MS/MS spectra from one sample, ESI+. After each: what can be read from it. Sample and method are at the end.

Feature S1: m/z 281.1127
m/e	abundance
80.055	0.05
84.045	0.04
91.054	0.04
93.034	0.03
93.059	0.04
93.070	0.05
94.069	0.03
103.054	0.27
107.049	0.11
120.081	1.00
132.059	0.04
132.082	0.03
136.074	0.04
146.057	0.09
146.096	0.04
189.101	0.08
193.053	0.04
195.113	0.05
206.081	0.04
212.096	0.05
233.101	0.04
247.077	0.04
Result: C13H17N2O5+; most likely C13H16N2O5 as [M+H]+. No structure assigned. Likely class: Carboxylic acids and derivatives. (p = 0.94). tR 2.4 min.
Assigned peaks: 84.045 C4H6NO+; 93.070 C7H9+; 103.054 C8H7+; 107.049 C7H7O+; 120.081 C8H10N+; 146.096 C10H12N+; 195.113 C10H15N2O2+ (C3H2O3 lost)
Candidates for C13H16N2O5 [M+H]+, with the chance of each: H-phe-asp-oh, NC(Cc1ccccc1)C(=O)NC(CC(=O)O)C(=O)O, p=23%; Asp-Phe, NC(CC(=O)O)C(=O)NC(Cc1ccccc1)C(=O)O, p=4%; CC(NC(=O)NC(Cc1ccccc1)C(=O)O)C(=O)O (in silico), p=3%; not listed, p=70%

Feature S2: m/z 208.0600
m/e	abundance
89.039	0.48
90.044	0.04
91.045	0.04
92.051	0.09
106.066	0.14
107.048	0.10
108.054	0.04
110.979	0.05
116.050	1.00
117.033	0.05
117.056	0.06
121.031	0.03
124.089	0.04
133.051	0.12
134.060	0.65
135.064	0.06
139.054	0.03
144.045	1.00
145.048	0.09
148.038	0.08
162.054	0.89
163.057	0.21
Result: C10H10NO4+; most likely C10H9NO4 as [M+H]+. No structure assigned. (p = 0.97). tR 2.8 min.
Assigned peaks: 89.039 C7H5+; 106.066 C7H8N+; 107.048 C7H7O+; 116.050 C8H6N+ (C2H4O4 lost); 117.033 C8H5O+ (C2H5NO3 lost); 134.060 C8H8NO+ (C2H2O3 lost); 144.045 C9H6NO+ (CH2O2 + H2O lost); 148.038 C8H6NO2+ (C2H4O2 lost); 162.054 C9H8NO2+ (CH2O2 lost)
Candidates for C10H9NO4 [M+H]+, with the chance of each: 2-(7-hydroxy-2-oxo-1,3-dihydroindol-3-yl)acetic acid, O=C(O)CC1C(=O)Nc2c(O)cccc21, p=14%; 2-(6-hydroxy-2-oxo-1,3-dihydroindol-3-yl)acetic acid, O=C(O)CC1C(=O)Nc2cc(O)ccc21, p=5%; 2-(5-hydroxy-2-oxo-1,3-dihydroindol-3-yl)acetic acid, O=C(O)CC1C(=O)Nc2ccc(O)cc21 (in silico), p=3%; not listed, p=78%

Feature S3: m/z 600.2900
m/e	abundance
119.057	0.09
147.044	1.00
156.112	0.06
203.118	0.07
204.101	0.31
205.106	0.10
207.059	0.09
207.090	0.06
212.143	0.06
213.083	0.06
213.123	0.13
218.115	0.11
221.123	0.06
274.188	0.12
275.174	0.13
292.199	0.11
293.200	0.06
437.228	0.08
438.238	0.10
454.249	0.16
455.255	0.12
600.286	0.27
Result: C31H42N3O9+; most likely C31H41N3O9 as [M+H]+. No structure assigned. (p = 0.96). tR 3.3 min.
Assigned peaks: 147.044 C9H7O2+; 156.112 C7H14N3O+; 203.118 C12H15N2O+; 212.143 C15H18N+; 213.123 C10H17N2O3+; 293.200 C20H25N2+; 437.228 C22H33N2O7+; 438.238 C25H32N3O4+; 454.249 C29H32N3O2+; 455.255 C26H35N2O5+; 600.286 C31H42N3O9+ precursor
Candidates for C31H41N3O9 [M+H]+, with the chance of each: O=C1CC(c2ccc(OC3OC(CO)C(O)C(O)C3O)cc2)NCCCCN(C(=O)C=Cc2ccc(O)cc2)CCCN1 (in silico), p=10%; NCCCNCCCC(C(=O)C=Cc1ccc(O)cc1)N(C(=O)C=Cc1ccc(O)cc1)C1OC(CO)C(O)C(O)C1O, p=5%; O=C1CC(c2ccc(OC3OC(CO)C(O)C(O)C3O)cc2)NCCCN(C(=O)C=Cc2ccc(O)cc2)CCCCN1 (in silico), p=4%; O=C(C=Cc1ccc(O)cc1)NCCCCNCCCNC(=O)C=Cc1ccc(OC2OC(CO)C(O)C(O)C2O)cc1 (in silico), p=4%; not listed, p=77%

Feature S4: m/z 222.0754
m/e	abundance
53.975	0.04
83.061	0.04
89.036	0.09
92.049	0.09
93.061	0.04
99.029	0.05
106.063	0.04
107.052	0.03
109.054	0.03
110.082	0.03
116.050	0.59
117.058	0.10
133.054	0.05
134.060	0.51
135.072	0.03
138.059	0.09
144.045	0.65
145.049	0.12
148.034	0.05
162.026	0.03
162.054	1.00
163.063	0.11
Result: C11H12NO4+; most likely C11H11NO4 as [M+H]+. No structure assigned. (p = 0.99). tR 3.4 min.
Assigned peaks: 92.049 C6H6N+; 116.050 C8H6N+; 134.060 C8H8NO+ (C3H4O3 lost); 144.045 C9H6NO+ (C2H6O3 lost); 162.054 C9H8NO2+ (C2H4O2 lost); 163.063 C9H9NO2+•
Candidates for C11H11NO4 [M+H]+, with the chance of each: 3,5-dihydroxy-3-(2-oxopropyl)-1H-indol-2-one, CC(=O)CC1(O)C(=O)Nc2ccc(O)cc21, p=22%; Methyl 5-hydroxyoxindole-3-acetate, COC(=O)CC1C(=O)Nc2ccc(O)cc21, p=16%; (7-hydroxy-2-oxo-3,4-dihydro-1H-quinolin-3-yl) acetate, CC(=O)OC1Cc2ccc(O)cc2NC1=O, p=3%; not listed, p=59%

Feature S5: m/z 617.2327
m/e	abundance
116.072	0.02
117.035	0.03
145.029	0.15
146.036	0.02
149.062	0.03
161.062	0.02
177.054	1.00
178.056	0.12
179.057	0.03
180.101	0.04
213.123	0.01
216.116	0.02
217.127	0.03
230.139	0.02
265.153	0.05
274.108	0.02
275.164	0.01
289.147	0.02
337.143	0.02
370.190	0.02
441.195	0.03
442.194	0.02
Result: C30H37N2O12+; most likely C30H36N2O12 as [M+H]+. No structure assigned. (p = 0.94). tR 3.5 min.
Assigned peaks: 145.029 C9H5O2+; 177.054 C10H9O3+
Candidates for C30H36N2O12 [M+H]+, with the chance of each: COc1cc(C=CC(=O)NCCCCNC(=O)C=Cc2ccc(OC3OC(C(=O)O)C(O)C(O)C3O)c(OC)c2)ccc1O (in silico), p=20%; not listed, p=80%

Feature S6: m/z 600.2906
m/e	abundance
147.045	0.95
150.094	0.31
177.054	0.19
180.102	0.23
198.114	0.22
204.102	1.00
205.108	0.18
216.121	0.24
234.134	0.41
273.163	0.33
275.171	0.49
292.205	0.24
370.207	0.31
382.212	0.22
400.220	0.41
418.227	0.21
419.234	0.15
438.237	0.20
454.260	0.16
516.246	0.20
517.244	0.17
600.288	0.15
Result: C31H42N3O9+; most likely C31H41N3O9 as [M+H]+. No structure assigned. (p = 0.91). tR 3.7 min.
Assigned peaks: 177.054 C10H9O3+; 180.102 C10H14NO2+; 204.102 C12H14NO2+; 234.134 C10H20NO5+; 273.163 C21H21+; 292.205 C21H26N+; 370.207 C15H32NO9+; 382.212 C22H28N3O3+; 400.220 C19H32N2O7+•; 418.227 C29H28N3+; 419.234 C26H31N2O3+; 438.237 C25H32N3O4+; 454.260 C27H36NO5+; 516.246 C27H36N2O8+•; 517.244 C28H37O9+ (C3H5N3 lost); 600.288 C31H42N3O9+ precursor
Candidates for C31H41N3O9 [M+H]+, with the chance of each: O=C(C=Cc1ccc(O)cc1)NCCCN(CCCCNCC(=O)C(O)C(O)C(O)CO)C(=O)C=Cc1ccc(O)cc1 (in silico), p=15%; not listed, p=85%

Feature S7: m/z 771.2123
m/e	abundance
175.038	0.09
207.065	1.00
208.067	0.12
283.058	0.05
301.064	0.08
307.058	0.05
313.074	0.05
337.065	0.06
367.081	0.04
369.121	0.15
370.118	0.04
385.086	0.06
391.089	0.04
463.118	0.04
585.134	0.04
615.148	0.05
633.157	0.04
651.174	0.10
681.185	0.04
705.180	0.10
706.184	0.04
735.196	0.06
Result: Ion formula C37H39O18+; adduct and structure open. (p = 1.00). tR 3.7 min.
Assigned peaks: 175.038 C10H7O3+; 207.065 C11H11O4+; 367.081 C20H15O7+; 705.180 C36H33O15+ (CH6O3 lost)

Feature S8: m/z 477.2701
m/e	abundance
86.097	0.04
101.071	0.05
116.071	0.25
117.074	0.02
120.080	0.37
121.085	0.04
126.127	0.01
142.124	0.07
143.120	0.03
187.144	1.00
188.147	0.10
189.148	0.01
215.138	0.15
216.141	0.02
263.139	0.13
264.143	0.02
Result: C24H37N4O6+; most likely C24H36N4O6 as [M+H]+. No structure assigned. (p = 0.99). tR 3.8 min.
Assigned peaks: 101.071 C4H9N2O+; 116.071 C5H10NO2+; 120.080 C8H10N+; 187.144 C9H19N2O2+; 215.138 C10H19N2O3+; 263.139 C14H19N2O3+
Candidates for C24H36N4O6 [M+H]+, with the chance of each: CCC(C)C(NC(=O)C(N)C(C)O)C(=O)NC(Cc1ccccc1)C(=O)N1CCCC1C(=O)O (in silico), p=13%; CC(C)CC(NC(=O)C(N)C(C)O)C(=O)NC(Cc1ccccc1)C(=O)N1CCCC1C(=O)O (in silico), p=8%; not listed, p=79%

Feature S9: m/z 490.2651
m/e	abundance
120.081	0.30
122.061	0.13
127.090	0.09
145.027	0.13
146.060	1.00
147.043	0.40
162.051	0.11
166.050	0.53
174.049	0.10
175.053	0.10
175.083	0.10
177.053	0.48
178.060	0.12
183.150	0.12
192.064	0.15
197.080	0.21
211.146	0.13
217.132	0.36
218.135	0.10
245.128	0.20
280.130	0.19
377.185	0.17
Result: C24H36N5O6+; most likely C24H35N5O6 as [M+H]+. No structure assigned. (p = 0.92). tR 3.9 min.
Assigned peaks: 120.081 C8H10N+; 146.060 C9H8NO+; 147.043 C9H7O2+; 162.051 C4H8N3O4+; 166.050 C8H8NO3+; 177.053 C8H7N3O2+•; 183.150 C10H19N2O+; 192.064 C8H8N4O2+•; 197.080 C10H13O4+; 245.128 C14H17N2O2+; 280.130 C13H18N3O4+

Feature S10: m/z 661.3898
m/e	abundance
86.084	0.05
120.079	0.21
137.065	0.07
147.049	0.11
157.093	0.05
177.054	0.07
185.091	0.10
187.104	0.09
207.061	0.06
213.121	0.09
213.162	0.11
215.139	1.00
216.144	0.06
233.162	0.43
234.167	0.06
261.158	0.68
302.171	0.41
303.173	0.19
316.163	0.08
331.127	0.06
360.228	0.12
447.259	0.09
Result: C33H53N6O8+; most likely C33H52N6O8 as [M+H]+. No structure assigned. Likely class: Polypeptides. (p = 0.93). tR 4.0 min.
Assigned peaks: 177.054 C10H9O3+; 207.061 C6H11N2O6+; 215.139 C10H19N2O3+; 261.158 C13H19N5O+•; 302.171 C13H24N3O5+; 360.228 C20H30N3O3+; 447.259 C23H35N4O5+
Candidates for C33H52N6O8 [M+H]+, with the chance of each: CC(C)CC(NC(=O)C(N)Cc1ccccc1)C(=O)NC(C(=O)NC(CO)C(=O)N1CCCC1C(=O)NC(C(=O)O)C(C)C)C(C)C (in silico), p=9%; CCC(C)C(NC(=O)C(N)Cc1ccccc1)C(=O)NC(C(=O)NC(CO)C(=O)N1CCCC1C(=O)NC(C(=O)O)C(C)C)C(C)C (in silico), p=5%; not listed, p=86%

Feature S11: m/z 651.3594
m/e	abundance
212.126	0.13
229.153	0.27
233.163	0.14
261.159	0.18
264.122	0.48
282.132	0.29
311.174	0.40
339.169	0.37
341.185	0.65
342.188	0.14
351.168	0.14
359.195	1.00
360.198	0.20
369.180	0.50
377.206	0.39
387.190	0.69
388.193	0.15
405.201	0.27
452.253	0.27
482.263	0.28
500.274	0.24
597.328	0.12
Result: C32H51N4O10+; most likely C32H50N4O10 as [M+H]+. No structure assigned. Likely class: Carboxylic acids and derivatives. (p = 0.94). tR 4.0 min.
Assigned peaks: 212.126 C9H16N4O2+•; 261.159 C15H21N2O2+; 264.122 C14H18NO4+; 282.132 C12H18N4O4+•; 311.174 C19H23N2O2+; 339.169 C20H23N2O3+; 341.185 C20H25N2O3+; 351.168 C18H25NO6+•; 359.195 C20H27N2O4+; 369.180 C21H25N2O4+; 377.206 C20H29N2O5+; 387.190 C21H27N2O5+; 405.201 C21H29N2O6+; 452.253 C23H36N2O7+•; 482.263 C24H38N2O8+•; 500.274 C27H38N3O6+; 597.328 C32H45N4O7+ (3 H2O lost)
Candidates for C32H50N4O10 [M+H]+, with the chance of each: CC(C)CC(NC(=O)C(Cc1ccccc1)NCC(=O)C(O)C(O)C(O)CO)C(=O)NC(CC(C)C)C(=O)N1CCCC1C(=O)O (in silico), p=18%; not listed, p=82%

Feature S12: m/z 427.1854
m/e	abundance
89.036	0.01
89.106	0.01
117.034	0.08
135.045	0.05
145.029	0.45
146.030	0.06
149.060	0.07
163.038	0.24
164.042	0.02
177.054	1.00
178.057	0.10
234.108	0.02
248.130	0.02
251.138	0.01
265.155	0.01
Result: C23H27N2O6+; most likely C23H26N2O6 as [M+H]+. No structure assigned. (p = 1.00). tR 4.1 min.
Assigned peaks: 117.034 C8H5O+; 135.045 C8H7O2+; 145.029 C9H5O2+; 149.060 C9H9O2+; 163.038 C9H7O3+; 177.054 C10H9O3+
Candidates for C23H26N2O6 [M+H]+, with the chance of each: COc1cc(C=CC(=O)NCCCCNC(=O)C=Cc2ccc(O)c(O)c2)ccc1O (in silico), p=20%; not listed, p=80%

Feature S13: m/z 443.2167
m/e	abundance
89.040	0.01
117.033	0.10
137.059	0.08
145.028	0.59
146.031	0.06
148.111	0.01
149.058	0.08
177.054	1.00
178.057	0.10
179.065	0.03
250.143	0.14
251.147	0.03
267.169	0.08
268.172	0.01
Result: Ion formula C24H31N2O6+; adduct and structure open. Likely class: Cinnamic acids and derivatives. (p = 0.95). tR 4.2 min.
Assigned peaks: 117.033 C8H5O+; 137.059 C8H9O2+; 145.028 C9H5O2+; 177.054 C10H9O3+

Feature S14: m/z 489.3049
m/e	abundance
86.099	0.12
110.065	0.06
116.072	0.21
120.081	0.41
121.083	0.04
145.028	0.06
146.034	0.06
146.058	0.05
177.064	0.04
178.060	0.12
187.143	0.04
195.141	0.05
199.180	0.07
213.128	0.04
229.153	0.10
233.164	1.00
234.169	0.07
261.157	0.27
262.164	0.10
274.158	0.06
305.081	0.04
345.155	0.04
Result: C26H41N4O5+; most likely C26H40N4O5 as [M+H]+. No structure assigned. Likely class: Polypeptides. (p = 0.94). tR 4.2 min.
Assigned peaks: 120.081 C8H10N+; 145.028 C9H5O2+; 146.034 C7H4N3O+; 199.180 C11H23N2O+; 213.128 C15H17O+; 233.164 C14H21N2O+

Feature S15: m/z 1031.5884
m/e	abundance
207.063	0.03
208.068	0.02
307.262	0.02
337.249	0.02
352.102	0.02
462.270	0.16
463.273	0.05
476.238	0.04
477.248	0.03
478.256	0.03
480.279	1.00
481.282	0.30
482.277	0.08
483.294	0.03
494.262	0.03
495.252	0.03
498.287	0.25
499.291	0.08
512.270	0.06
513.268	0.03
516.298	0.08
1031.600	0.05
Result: Ion formula C52H91N2O14S2+; adduct and structure open. Likely class: Steroids and steroid derivatives. (p = 1.00). tR 4.2 min.
Candidates for C26H45NO7S [2M+H]+, with the chance of each: taurohyocholic acid, CC(CCC(=O)NCCS(=O)(=O)O)C1CCC2C3C(O)C(O)C4CC(O)CCC4(C)C3CCC12C, p=30%; not listed, p=70%

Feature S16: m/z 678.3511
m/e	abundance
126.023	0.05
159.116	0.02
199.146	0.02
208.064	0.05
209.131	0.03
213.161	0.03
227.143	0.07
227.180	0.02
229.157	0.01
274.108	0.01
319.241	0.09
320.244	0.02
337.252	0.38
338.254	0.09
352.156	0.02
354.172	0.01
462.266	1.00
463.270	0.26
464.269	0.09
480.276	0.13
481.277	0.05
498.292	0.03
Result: C32H56NO12S+; most likely C32H55NO12S as [M+H]+. No structure assigned. (p = 0.95). tR 4.3 min.
Assigned peaks: 208.064 C7H14NO4S+; 227.143 C16H19O+; 319.241 C24H31+; 337.252 C24H33O+; 480.276 C26H42NO5S+
Candidates for C32H55NO12S [M+H]+, with the chance of each: CC(CCC(=O)NCCS(=O)(=O)O)C1CCC2C3C(O)CC4CC(OC5OC(CO)C(O)C(O)C5O)CCC4(C)C3CC(O)C12C, p=43%; not listed, p=57%

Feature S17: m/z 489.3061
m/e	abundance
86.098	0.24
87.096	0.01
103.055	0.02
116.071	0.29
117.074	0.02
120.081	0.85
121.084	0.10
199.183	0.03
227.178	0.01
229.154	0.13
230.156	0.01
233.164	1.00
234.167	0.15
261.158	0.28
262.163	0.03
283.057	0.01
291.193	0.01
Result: Ion formula C26H41N4O5+; adduct and structure open. Likely class: Polypeptides. (p = 1.00). tR 4.6 min.
Assigned peaks: 116.071 C5H10NO2+; 120.081 C8H10N+; 229.154 C11H21N2O3+; 233.164 C14H21N2O+

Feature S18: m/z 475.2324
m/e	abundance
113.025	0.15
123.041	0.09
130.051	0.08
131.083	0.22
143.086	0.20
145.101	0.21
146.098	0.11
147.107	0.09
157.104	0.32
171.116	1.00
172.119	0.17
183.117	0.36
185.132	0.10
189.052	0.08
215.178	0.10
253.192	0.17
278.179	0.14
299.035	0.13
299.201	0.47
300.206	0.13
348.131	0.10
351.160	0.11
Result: Ion formula C26H35O8+; adduct and structure open. (p = 0.90). tR 4.9 min.
Assigned peaks: 143.086 C11H11+; 145.101 C11H13+; 171.116 C13H15+; 183.117 C14H15+; 185.132 C14H17+; 299.201 C20H27O2+

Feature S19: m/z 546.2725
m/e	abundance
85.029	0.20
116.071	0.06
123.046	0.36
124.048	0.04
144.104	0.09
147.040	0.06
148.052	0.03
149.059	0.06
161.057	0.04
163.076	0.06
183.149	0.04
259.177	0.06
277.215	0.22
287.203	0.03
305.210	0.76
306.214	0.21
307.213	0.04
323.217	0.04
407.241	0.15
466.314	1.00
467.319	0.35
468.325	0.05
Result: C26H44NO9S+; most likely C26H43NO9S as [M+H]+. No structure assigned. (p = 0.93). tR 5.2 min.
Assigned peaks: 85.029 C4H5O2+; 116.071 C5H10NO2+; 149.059 C9H9O2+; 163.076 C10H11O2+; 277.215 C18H29O2+; 305.210 C19H29O3+; 407.241 C23H35O6+; 466.314 C26H44NO6+ (SO3 lost)
Candidates for C26H43NO9S [M+H]+, with the chance of each: C[N+](C)(C)CC(CC(=O)[O-])OC(=O)CCCCCCCCCCCCc1cc(O)cc(OS(=O)(=O)O)c1 (in silico), p=22%; not listed, p=78%

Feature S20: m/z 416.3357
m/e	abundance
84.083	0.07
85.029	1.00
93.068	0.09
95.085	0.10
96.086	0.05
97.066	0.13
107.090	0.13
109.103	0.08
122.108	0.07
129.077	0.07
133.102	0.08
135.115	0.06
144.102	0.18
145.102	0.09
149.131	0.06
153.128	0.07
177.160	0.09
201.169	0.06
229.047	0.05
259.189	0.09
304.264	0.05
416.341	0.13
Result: [M+H]+ of CAR 16:0;O, C23H45NO5 (rule-based lipid annotation). Only the carbons, unsaturation and extra oxygens of the chain are known. tR 5.9 min.
Assigned peaks: 85.029 C4H5O2+; 95.085 C7H11+; 97.066 C6H9O+; 144.102 C7H14NO2+; 153.128 C10H17O+; 304.264 C20H34NO+; 416.341 C23H46NO5+ precursor

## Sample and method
Source: Mus musculus
Acquired on: maXis
Preparation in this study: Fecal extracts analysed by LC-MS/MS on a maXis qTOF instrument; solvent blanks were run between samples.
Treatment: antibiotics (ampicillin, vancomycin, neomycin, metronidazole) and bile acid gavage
Time: week 2, t=0
Method: maXis qTOF, LC-MS/MS
Material: feces
Title: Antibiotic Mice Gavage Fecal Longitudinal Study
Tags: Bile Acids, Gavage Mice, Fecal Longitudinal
